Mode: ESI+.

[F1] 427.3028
strong (>30%): 86.096 [C5H12N+] 99.092 [C5H11N2+] 409.292 [C20H37N6O3+]
medium (5-30%): 82.065 [C5H8N+] 98.084 100.076 [C5H10NO+] 128.107 [C7H14NO+] 141.113 [C6H13N4+] 142.098 [C6H12N3O+] 167.154 [C10H19N2+] 195.149 [C11H19N2O+] 212.176 [C11H22N3O+] 367.270 [C19H35N4O3+] 427.303 [precursor]
weak (<5%): 103.039 237.171 [C12H21N4O+] 269.186 [C14H25N2O3+]
Annotation?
[M+H]+, C20H38N6O4, CC(=O)NC(CC(C)C)C(=O)NC(CC(C)C)C(=O)NC(C=O)CCCN=C(N)N, leupeptin [level 2] No standard was run, so an isomer is possible. RT = 4.9 min

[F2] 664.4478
strong (>30%): 89.060 [C4H9O2+] 133.086
medium (5-30%): 87.044 [C4H7O2+] 131.070 [C6H11O3+] 177.112 [C8H17O4+] 664.447 [precursor]
weak (<5%): 101.060 147.102 175.097 [C8H15O4+] 221.139 [C10H21O5+] 283.176 619.390
Which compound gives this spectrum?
C30H66NO14+; most likely C30H62O14 as [M+NH4]+. No structure assigned. RT = 5.0 min

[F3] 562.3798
strong (>30%): 89.059 [C4H9O2+] 133.086
medium (5-30%): 87.044 [C4H7O2+] 101.059 [C5H9O2+] 103.075 [C5H11O2+] 147.101 [C7H15O3+] 177.112 [C8H17O4+] 191.128 [C9H19O4+]
weak (<5%): 131.070 235.154 545.354
What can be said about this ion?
C25H56NO12+; most likely C25H52O12 as [M+NH4]+. No structure assigned. Likely class: Organooxygen compounds. RT = 5.2 min.
Candidates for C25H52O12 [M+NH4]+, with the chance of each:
  CC(C)OCCOCCOCCOCCOCCOCCOCCOCCOCCOCCOCCO, p=6%
  CCOCCOCCOCCOCCOCCOCCOCCOCCOCCOCCOCCOC, p=5%
  CC(COCCOCCOCCOCCOCCO)OCC(C)OCC(C)OCCOCCOCCO (in silico), p=4%
  something else, p=85%

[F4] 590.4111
strong (>30%): 89.059 [C4H9O2+] 133.086
medium (5-30%): 87.044 [C4H7O2+] 101.059 [C5H9O2+] 103.075 [C5H11O2+] 147.101 [C7H15O3+] 177.112 [C8H17O4+] 191.128 [C9H19O4+] 590.413 [precursor]
weak (<5%): 131.070 221.139 235.154 239.143 545.354
What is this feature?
C27H60NO12+; most likely C27H56O12 as [M+NH4]+. No structure assigned. Likely class: Organooxygen compounds. RT = 5.2 min

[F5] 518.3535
strong (>30%): 89.059 [C4H9O2+] 133.086
medium (5-30%): 87.044 [C4H7O2+] 103.075 [C5H11O2+] 147.101 [C7H15O3+] 177.112 [C8H17O4+]
weak (<5%): 101.059 [C5H9O2+] 131.070 175.097 191.128 221.139 235.154 443.288 501.329
Which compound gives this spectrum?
C23H52NO11+; most likely C23H48O11 as [M+NH4]+. No structure assigned. Likely class: Organooxygen compounds. RT = 5.0 min

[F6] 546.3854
strong (>30%): 89.059 [C4H9O2+] 133.086
medium (5-30%): 87.044 [C4H7O2+] 101.059 [C5H9O2+] 103.075 [C5H11O2+] 147.101 [C7H15O3+] 177.112 [C8H17O4+] 191.128 [C9H19O4+] 501.328 [C23H49O11+] 546.386 [precursor]
weak (<5%): 72.080 73.028 131.070 221.139 235.154 297.192
What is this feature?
C25H56NO11+; most likely C25H52O11 as [M+NH4]+. No structure assigned. Likely class: Organooxygen compounds. RT = 5.0 min.
Candidates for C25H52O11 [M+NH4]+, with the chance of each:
  CC(CO)OCC(C)OCC(C)OCC(C)OCC(C)OCCOCCOCCOCCOCCO (in silico), p=11%
  CC(O)COC(C)COC(C)COC(C)COC(C)COCCOCCOCCOCCOCCO (in silico), p=5%
  something else, p=84%

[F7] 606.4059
strong (>30%): 89.059 [C4H9O2+] 133.086
medium (5-30%): 87.044 [C4H7O2+] 103.075 [C5H11O2+] 147.101 [C7H15O3+] 177.112 [C8H17O4+]
weak (<5%): 101.060 [C5H9O2+] 131.070 [C6H11O3+] 175.097 191.128 221.139
Best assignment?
C27H60NO13+; most likely C27H56O13 as [M+NH4]+. No structure assigned. RT = 5.2 min

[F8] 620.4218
strong (>30%): 89.059 [C4H9O2+] 133.086
medium (5-30%): 87.044 [C4H7O2+] 177.112 [C8H17O4+] 620.424 [precursor]
weak (<5%): 101.059 103.075 129.091 131.070 [C6H11O3+] 147.101 [C7H15O3+] 175.097 221.139 575.366
What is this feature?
C28H62NO13+; most likely C28H58O13 as [M+NH4]+. No structure assigned. Likely class: Organooxygen compounds. RT = 4.9 min

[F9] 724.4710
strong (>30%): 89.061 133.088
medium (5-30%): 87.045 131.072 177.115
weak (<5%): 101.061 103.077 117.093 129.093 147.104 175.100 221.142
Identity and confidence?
Unassigned. RT = 5.2 min

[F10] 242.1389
strong (>30%): 85.065 [C5H9O+] 98.060 [C5H8NO+] 99.044 [C5H7O2+] 112.076 [C6H10NO+]
medium (5-30%): 55.054 [C4H7+] 67.054 [C5H7+] 70.065 [C4H8N+] 71.049 [C4H7O+] 81.033 [C5H5O+] 95.049 [C6H7O+] 97.065 [C6H9O+] 108.081 [C7H10N+] 110.060 [C6H8NO+] 111.080 [C7H11O+] 113.060 [C6H9O2+] 122.096 [C8H12N+] 126.091 [C7H12NO+] 127.076 [C7H11O2+] 144.102 [C7H14NO2+] 150.092 [C9H12NO+] 164.107 [C10H14NO+] 192.102 [C11H14NO2+] 242.139 [precursor]
weak (<5%): 69.070 84.081 [C5H10N+] 136.112 [C9H14N+] 140.071 224.129 [C12H18NO3+]
Best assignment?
C12H20NO4+; most likely C12H19NO4 as [M+H]+. No structure assigned. RT = 4.8 min

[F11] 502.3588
strong (>30%): 89.059 [C4H9O2+] 133.086
medium (5-30%): 87.044 [C4H7O2+] 101.059 [C5H9O2+] 103.075 [C5H11O2+] 147.101 [C7H15O3+] 177.112 [C8H17O4+] 191.128 [C9H19O4+] 243.088
weak (<5%): 131.070 195.123 205.144 235.155 [C11H23O5+] 249.170 457.303 502.360 [precursor]
Which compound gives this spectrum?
C23H52NO10+; most likely C23H48O10 as [M+NH4]+. No structure assigned. Likely class: Organooxygen compounds. RT = 4.9 min

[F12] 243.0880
strong (>30%): 172.087 [C10H10N3+] 216.077 [C11H10N3O2+] 243.088 [precursor]
medium (5-30%): 145.076 [C9H9N2+] 170.071 [C10H8N3+] 198.066 [C11H8N3O+] 200.082 [C11H10N3O+]
weak (<5%): 130.065 [C9H8N+] 174.103 190.098
Which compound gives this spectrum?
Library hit: lumichrome; C12H10N4O2; [M+H]+; Cc1cc2nc3nc(O)nc(O)c3nc2cc1C. Belongs to Organoheterocyclic compounds > Pteridines and derivatives. RT = 4.9 min

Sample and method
Organism: Burkholderia
MS platform: Orbitrap ID-X
Study design: Lasso peptide biosynthetic gene clusters were expressed in heterologous hosts (Burkholderia, Escherichia coli, Streptomyces coelicolor). Cultures were grown in different media and extracted with several methods, with empty-vector strains as controls.
Run details: medium: M9; method: Orbitrap ID-X LC-MS/MS; extract: XAD resin
Title: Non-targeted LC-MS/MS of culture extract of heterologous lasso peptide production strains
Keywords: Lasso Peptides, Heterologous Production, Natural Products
